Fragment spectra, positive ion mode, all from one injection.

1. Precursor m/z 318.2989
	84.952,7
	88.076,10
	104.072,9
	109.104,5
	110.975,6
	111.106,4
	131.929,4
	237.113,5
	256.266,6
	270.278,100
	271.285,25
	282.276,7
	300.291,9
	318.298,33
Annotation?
Ion formula C18H40NO3+; adduct and structure open. Retention time: 5.9 min.

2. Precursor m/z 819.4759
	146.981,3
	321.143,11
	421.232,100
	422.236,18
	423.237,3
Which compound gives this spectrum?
Ion formula C36H78NaO14P2+; adduct and structure open. Class: Organic phosphoric acids and derivatives. Retention time: 6.7 min.

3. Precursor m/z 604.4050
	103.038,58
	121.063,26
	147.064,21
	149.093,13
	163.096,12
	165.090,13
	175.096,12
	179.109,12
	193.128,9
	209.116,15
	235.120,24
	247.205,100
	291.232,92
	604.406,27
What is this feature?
Ion formula C31H58NO10+; adduct and structure open. Retention time: 7.0 min.

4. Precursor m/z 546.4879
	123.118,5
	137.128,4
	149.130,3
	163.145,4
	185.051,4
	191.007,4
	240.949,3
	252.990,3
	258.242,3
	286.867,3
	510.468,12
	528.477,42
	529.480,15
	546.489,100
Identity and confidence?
Ion formula C35H64NO3+; adduct and structure open. Retention time: 8.0 min.

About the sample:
MS platform: impact
This injection: method: C18 RP-UHPLC, Bruker Maxis Impact, positive ESI; run type: blank
Data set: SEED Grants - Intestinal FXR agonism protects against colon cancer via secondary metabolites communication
